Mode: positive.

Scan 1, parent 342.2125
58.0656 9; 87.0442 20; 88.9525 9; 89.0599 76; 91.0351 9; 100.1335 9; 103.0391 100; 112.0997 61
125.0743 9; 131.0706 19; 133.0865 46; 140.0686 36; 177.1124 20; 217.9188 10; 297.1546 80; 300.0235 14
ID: C14H32NO8+; most likely C14H28O8 as [M+NH4]+. No structure assigned. RT 1.5 min.
Ranked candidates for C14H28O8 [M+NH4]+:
CCOC(=O)COCCOCCOCCOCCOCCO 0.18
other 0.82
Fragment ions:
297.1546 C12H25O8+
177.1124 C8H17O4+
133.0865 C6H13O3+
131.0706 C6H11O3+
103.0391 C4H7O3+
89.0599 C4H9O2+
87.0442 C4H7O2+

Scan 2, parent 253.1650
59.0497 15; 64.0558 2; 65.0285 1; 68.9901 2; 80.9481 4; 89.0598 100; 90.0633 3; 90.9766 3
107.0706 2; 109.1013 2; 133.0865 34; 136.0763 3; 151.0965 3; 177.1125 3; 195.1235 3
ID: C11H25O6+; most likely C11H24O6 as [M+H]+. No structure assigned. Class: Organooxygen compounds. RT 1.6 min.
Ranked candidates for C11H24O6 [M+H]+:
CC(CO)OCCOCCOCCOCCO (in silico) 0.11
other 0.89
Fragment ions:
133.0865 C6H13O3+
89.0598 C4H9O2+
59.0497 C3H7O+

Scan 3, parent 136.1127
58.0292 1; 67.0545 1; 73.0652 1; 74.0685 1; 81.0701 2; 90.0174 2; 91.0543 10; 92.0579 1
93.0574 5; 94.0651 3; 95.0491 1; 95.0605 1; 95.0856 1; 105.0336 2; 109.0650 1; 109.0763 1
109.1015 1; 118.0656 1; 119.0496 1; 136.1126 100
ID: The ion is C9H14N+. RT 1.7 min.
Fragment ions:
136.1126 precursor
109.1015 C8H13+
95.0856 C7H11+
94.0651 C6H8N+
93.0574 C6H7N+•
91.0543 C7H7+
81.0701 C6H9+
67.0545 C5H7+

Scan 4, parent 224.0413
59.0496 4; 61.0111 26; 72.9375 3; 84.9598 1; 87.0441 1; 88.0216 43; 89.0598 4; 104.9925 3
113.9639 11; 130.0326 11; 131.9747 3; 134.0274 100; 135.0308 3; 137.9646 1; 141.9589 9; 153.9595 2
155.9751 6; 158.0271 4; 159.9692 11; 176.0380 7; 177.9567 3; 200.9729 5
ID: C7H14NO3S2+; most likely C7H13NO3S2 as [M+H]+. No structure assigned. Class: Carboxylic acids and derivatives. RT 1.7 min.
Ranked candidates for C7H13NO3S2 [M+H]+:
2-acetamido-3-(methylsulfanylmethylsulfanyl)propanoic acid, CSCSCC(NC(C)=O)C(=O)O 0.41
2-acetamido-4-(methyldisulfanyl)butanoic acid, CSSCCC(NC(C)=O)C(=O)O 0.04
other 0.55
Fragment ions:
176.0380 C6H10NO3S+
134.0274 C4H8NO2S+
130.0326 C5H8NOS+
113.9639 C3NO2S+
88.0216 C3H6NS+
61.0111 C2H5S+

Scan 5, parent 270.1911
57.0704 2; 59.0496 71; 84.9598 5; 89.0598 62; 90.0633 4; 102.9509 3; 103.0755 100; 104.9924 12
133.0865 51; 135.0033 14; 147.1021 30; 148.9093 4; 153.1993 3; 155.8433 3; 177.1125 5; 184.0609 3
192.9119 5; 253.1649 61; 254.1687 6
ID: [M+NH4]+ of C11H24O6: 2,5,8,11,14-Pentaoxahexadecan-16-ol, COCCOCCOCCOCCOCCO. Class: Organooxygen compounds. RT 1.7 min.
Ranked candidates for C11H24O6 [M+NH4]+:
2,5,8,11,14-Pentaoxahexadecan-16-ol, COCCOCCOCCOCCOCCO 0.92
other 0.08
Fragment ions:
253.1649 C11H25O6+
177.1125 C8H17O4+
147.1021 C7H15O3+ from *CCOCCOCCOC
133.0865 C6H13O3+
103.0755 C5H11O2+ from *CCOCCOC
89.0598 C4H9O2+
59.0496 C3H7O+

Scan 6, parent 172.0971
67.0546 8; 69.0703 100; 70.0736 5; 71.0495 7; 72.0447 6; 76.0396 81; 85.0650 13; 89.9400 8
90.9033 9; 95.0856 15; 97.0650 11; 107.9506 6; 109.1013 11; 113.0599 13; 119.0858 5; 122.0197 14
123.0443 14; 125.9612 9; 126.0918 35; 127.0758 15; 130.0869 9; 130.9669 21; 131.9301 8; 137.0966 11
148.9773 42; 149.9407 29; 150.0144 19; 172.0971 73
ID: The ion is C8H14NO3+. Class: Carboxylic acids and derivatives. RT 1.7 min.
Fragment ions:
172.0971 precursor
130.0869 C6H12NO2+
127.0758 C7H11O2+
126.0918 C7H12NO+
123.0443 C7H7O2+
113.0599 C6H9O2+
97.0650 C6H9O+
95.0856 C7H11+
85.0650 C5H9O+
76.0396 C2H6NO2+
72.0447 C3H6NO+
71.0495 C4H7O+
69.0703 C5H9+
67.0546 C5H7+

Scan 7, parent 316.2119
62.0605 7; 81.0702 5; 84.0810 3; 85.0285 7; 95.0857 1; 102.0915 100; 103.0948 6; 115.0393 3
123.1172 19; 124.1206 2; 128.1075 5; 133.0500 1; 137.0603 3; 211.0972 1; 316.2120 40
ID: C16H30NO5+; most likely C16H29NO5 as [M+H]+. No structure assigned. Class: Fatty Acyls. RT 1.8 min.
Ranked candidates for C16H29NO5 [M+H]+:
COC(=O)CCC(=O)OCCN1C(C)(C)CC(O)CC1(C)C 0.11
CC1(C)CC(OC(=O)CCCC(=O)O)CC(C)(C)N1CCO (in silico) 0.03
COC(=O)CCC(=O)OC1CC(C)(C)N(CCO)C(C)(C)C1 (in silico) 0.03
other 0.83
Fragment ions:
316.2120 precursor
128.1075 C7H14NO+
123.1172 C9H15+
102.0915 C5H12NO+
85.0285 C4H5O2+
81.0702 C6H9+
62.0605 C2H8NO+

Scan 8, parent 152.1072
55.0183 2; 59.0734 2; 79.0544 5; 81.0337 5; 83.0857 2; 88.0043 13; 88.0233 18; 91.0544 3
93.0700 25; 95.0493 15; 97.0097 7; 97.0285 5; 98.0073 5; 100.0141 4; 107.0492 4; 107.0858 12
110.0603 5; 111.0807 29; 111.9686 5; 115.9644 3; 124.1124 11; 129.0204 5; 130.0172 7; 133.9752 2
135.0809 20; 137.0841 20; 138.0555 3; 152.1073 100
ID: The ion is C9H14NO+. RT 1.8 min.
Fragment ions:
152.1073 precursor
137.0841 C8H11NO+•
135.0809 C9H11O+
124.1124 C8H14N+
111.0807 C7H11O+
110.0603 C6H8NO+
107.0858 C8H11+
107.0492 C7H7O+
95.0493 C6H7O+
93.0700 C7H9+
91.0544 C7H7+
83.0857 C6H11+
81.0337 C5H5O+
79.0544 C6H7+
55.0183 C3H3O+

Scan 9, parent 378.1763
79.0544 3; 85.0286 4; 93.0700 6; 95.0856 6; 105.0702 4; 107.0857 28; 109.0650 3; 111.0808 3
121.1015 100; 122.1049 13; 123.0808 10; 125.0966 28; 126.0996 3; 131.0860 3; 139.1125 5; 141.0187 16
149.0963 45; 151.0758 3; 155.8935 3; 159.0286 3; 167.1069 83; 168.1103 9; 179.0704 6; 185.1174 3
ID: C16H28NO9+; most likely C16H24O9 as [M+NH4]+. No structure assigned. RT 1.9 min.
Fragment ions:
179.0704 C10H11O3+
167.1069 C10H15O2+
149.0963 C10H13O+
141.0187 C6H5O4+
139.1125 C9H15O+
125.0966 C8H13O+
123.0808 C8H11O+
121.1015 C9H13+
107.0857 C8H11+
95.0856 C7H11+
93.0700 C7H9+
85.0286 C4H5O2+

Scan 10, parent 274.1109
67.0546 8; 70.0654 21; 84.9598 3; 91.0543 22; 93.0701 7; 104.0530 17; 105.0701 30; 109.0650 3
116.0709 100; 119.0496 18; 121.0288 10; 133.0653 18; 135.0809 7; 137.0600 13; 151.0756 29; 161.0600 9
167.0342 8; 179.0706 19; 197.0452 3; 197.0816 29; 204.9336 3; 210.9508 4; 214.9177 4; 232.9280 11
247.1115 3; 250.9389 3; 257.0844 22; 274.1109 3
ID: Ion formula probably C12H20NO4S+. RT 1.9 min.
Fragment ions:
274.1109 precursor
257.0844 C12H17O4S+
197.0816 C10H13O4+
179.0706 C10H11O3+
167.0342 C8H7O4+
161.0600 C10H9O2+
151.0756 C9H11O2+
137.0600 C8H9O2+
135.0809 C9H11O+
133.0653 C9H9O+
121.0288 C7H5O2+
119.0496 C8H7O+
116.0709 C5H10NO2+
105.0701 C8H9+
104.0530 C4H10NS+
93.0701 C7H9+
91.0543 C7H7+
70.0654 C4H8N+
67.0546 C5H7+

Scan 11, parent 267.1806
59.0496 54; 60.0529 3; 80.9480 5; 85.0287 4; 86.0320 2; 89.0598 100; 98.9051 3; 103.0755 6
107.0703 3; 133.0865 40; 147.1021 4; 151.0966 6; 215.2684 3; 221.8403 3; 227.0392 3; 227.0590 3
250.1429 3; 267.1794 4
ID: C12H27O6+; most likely C12H26O6 as [M+H]+. No structure assigned. Class: Organooxygen compounds. RT 1.9 min.
Ranked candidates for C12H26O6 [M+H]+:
CC(O)COCCOCCOCCOCC(C)O 0.08
CC(CO)OCCOCCOCCOC(C)CO 0.05
OCCCOCCOCCOCCOCCCO 0.05
CC(CO)OCC(C)OCCOCCOCCO (in silico) 0.04
CC(O)COC(C)COCCOCCOCCO (in silico) 0.03
other 0.75
Fragment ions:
267.1794 precursor
151.0966 C6H15O4+
147.1021 C7H15O3+
133.0865 C6H13O3+
103.0755 C5H11O2+
89.0598 C4H9O2+
59.0496 C3H7O+

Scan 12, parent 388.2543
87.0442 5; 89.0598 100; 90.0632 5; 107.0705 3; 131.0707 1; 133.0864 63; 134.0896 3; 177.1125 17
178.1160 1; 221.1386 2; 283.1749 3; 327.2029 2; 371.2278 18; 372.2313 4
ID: [M+NH4]+ of C16H34O9: Octaethylene glycol, OCCOCCOCCOCCOCCOCCOCCOCCO. Class: Organooxygen compounds. RT 1.9 min.
Ranked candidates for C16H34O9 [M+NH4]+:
Octaethylene glycol, OCCOCCOCCOCCOCCOCCOCCOCCO 0.90
other 0.10
Fragment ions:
371.2278 C16H35O9+
177.1125 C8H17O4+ from *CCOCCOCCOCCO
133.0864 C6H13O3+ from *CCOCCOCCO
89.0598 C4H9O2+ from *CCOCCO
87.0442 C4H7O2+

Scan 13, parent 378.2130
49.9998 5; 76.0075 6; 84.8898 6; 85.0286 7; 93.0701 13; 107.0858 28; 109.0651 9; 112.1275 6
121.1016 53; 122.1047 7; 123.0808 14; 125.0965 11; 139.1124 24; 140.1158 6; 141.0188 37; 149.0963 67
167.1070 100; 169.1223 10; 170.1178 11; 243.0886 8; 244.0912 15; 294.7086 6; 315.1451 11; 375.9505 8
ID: C17H32NO8+; most likely C17H28O8 as [M+NH4]+. No structure assigned. RT 2.0 min.
Fragment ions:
315.1451 C15H23O7+
170.1178 C9H16NO2+
169.1223 C10H17O2+
167.1070 C10H15O2+
149.0963 C10H13O+
141.0188 C6H5O4+
139.1124 C9H15O+
125.0965 C8H13O+
123.0808 C8H11O+
121.1016 C9H13+
109.0651 C7H9O+
107.0858 C8H11+
93.0701 C7H9+
85.0286 C4H5O2+

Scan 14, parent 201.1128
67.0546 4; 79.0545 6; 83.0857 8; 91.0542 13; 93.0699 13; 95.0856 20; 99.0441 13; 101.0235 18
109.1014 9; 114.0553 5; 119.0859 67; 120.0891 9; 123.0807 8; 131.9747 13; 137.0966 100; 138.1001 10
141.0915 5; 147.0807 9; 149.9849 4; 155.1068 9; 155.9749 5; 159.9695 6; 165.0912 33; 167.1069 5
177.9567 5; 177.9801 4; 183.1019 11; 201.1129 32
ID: The ion is C10H17O4+. RT 2.0 min.
Fragment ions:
201.1129 precursor
183.1019 C10H15O3+
165.0912 C10H13O2+
155.1068 C9H15O2+
147.0807 C10H11O+
141.0915 C8H13O2+
137.0966 C9H13O+
123.0807 C8H11O+
119.0859 C9H11+
109.1014 C8H13+
101.0235 C4H5O3+
99.0441 C5H7O2+
95.0856 C7H11+
93.0699 C7H9+
91.0542 C7H7+
83.0857 C6H11+
79.0545 C6H7+
67.0546 C5H7+

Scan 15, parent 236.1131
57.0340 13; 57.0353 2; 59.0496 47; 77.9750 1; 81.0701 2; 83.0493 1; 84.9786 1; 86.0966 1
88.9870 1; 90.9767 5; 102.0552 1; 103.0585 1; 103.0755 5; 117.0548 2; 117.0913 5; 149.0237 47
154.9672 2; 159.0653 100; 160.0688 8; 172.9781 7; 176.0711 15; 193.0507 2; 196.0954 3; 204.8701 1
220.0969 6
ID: C9H18NO6+; most likely C9H14O6 as [M+NH4]+. No structure assigned. RT 2.1 min.
Ranked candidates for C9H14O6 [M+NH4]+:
1,1-diacetyloxypropan-2-yl acetate, CC(=O)OC(C)C(OC(C)=O)OC(C)=O 0.24
triacetin, CC(=O)OCC(COC(C)=O)OC(C)=O 0.21
3,3-diacetyloxypropyl acetate, CC(=O)OCCC(OC(C)=O)OC(C)=O 0.05
other 0.50
Fragment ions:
159.0653 C7H11O4+
117.0913 C6H13O2+
103.0755 C5H11O2+
59.0496 C3H7O+
57.0340 C3H5O+

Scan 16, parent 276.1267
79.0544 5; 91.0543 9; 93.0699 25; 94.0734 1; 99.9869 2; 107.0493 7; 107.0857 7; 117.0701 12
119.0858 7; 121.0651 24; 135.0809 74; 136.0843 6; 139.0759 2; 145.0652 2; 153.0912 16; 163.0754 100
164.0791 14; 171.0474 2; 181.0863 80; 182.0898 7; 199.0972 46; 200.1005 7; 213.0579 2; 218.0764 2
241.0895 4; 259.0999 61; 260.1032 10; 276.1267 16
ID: C12H22NO4S+; most likely C12H18O4S as [M+NH4]+. No structure assigned. RT 2.1 min.
Fragment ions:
276.1267 precursor
259.0999 C12H19O4S+
241.0895 C12H17O3S+
199.0972 C10H15O4+
181.0863 C10H13O3+
163.0754 C10H11O2+
153.0912 C9H13O2+
135.0809 C9H11O+
121.0651 C8H9O+
119.0858 C9H11+
117.0701 C9H9+
107.0857 C8H11+
107.0493 C7H7O+
93.0699 C7H9+
91.0543 C7H7+
79.0544 C6H7+

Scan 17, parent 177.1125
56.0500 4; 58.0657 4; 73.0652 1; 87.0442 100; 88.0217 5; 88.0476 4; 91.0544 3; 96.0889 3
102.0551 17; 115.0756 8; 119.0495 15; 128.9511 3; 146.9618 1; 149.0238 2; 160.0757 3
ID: C8H17O4+; most likely C8H16O4 as [M+H]+. No structure assigned. RT 2.1 min.
Ranked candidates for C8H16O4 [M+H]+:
2-(2-ethoxyethoxy)ethyl acetate, CCOCCOCCOC(C)=O 0.14
other 0.86
Fragment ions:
115.0756 C6H11O2+
87.0442 C4H7O2+

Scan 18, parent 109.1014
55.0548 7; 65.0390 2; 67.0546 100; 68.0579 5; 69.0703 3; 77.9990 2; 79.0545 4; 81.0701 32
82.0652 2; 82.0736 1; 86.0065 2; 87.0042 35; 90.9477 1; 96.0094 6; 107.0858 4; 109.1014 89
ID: The ion is C8H13+. RT 2.2 min.
Fragment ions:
109.1014 precursor
81.0701 C6H9+
79.0545 C6H7+
67.0546 C5H7+
55.0548 C4H7+

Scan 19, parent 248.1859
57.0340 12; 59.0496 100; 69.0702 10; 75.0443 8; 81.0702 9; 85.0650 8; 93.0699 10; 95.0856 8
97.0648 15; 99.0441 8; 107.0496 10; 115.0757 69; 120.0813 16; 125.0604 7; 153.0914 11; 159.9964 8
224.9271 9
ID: The ion is C12H26NO4+. RT 2.3 min.
Fragment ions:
153.0914 C9H13O2+
125.0604 C7H9O2+
115.0757 C6H11O2+
107.0496 C7H7O+
99.0441 C5H7O2+
97.0648 C6H9O+
95.0856 C7H11+
93.0699 C7H9+
85.0650 C5H9O+
81.0702 C6H9+
75.0443 C3H7O2+
69.0702 C5H9+
59.0496 C3H7O+
57.0340 C3H5O+

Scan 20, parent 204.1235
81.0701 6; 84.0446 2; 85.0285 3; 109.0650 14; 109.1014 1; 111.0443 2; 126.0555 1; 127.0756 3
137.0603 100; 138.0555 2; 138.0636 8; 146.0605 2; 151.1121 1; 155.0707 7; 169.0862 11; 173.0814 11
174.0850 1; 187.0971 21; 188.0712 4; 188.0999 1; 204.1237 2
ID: The ion is C9H18NO4+. RT 2.3 min.
Fragment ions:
204.1237 precursor
187.0971 C9H15O4+
173.0814 C8H13O4+
169.0862 C9H13O3+
155.0707 C8H11O3+
137.0603 C8H9O2+
109.0650 C7H9O+
81.0701 C6H9+

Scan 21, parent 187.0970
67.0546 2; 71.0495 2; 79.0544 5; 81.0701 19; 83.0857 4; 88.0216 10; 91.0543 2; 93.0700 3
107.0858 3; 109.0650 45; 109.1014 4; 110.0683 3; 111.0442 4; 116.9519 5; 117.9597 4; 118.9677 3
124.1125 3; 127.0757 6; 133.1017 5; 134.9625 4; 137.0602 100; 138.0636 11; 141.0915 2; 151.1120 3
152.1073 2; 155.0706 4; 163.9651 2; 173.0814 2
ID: C9H15O4+; most likely C9H14O4 as [M+H]+. No structure assigned. RT 2.3 min.
Fragment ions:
155.0706 C8H11O3+
137.0602 C8H9O2+
127.0757 C7H11O2+
111.0442 C6H7O2+
109.0650 C7H9O+
81.0701 C6H9+
79.0544 C6H7+

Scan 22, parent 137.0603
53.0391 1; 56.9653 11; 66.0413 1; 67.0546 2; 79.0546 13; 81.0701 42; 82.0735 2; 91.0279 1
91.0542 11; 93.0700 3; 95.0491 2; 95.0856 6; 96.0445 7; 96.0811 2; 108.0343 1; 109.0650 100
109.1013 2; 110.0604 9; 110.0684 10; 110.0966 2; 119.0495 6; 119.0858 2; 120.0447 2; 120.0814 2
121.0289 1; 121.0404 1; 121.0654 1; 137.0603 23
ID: The ion is C8H9O2+. RT 2.3 min.
Fragment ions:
137.0603 precursor
119.0495 C8H7O+
109.0650 C7H9O+
91.0542 C7H7+
81.0701 C6H9+
79.0546 C6H7+

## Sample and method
Source: Mus musculus
Mass spectrometer: Q Exactive
Study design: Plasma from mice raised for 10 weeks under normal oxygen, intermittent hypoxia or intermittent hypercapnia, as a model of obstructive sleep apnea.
Run details: material: blood plasma; time: 10 weeks
Study: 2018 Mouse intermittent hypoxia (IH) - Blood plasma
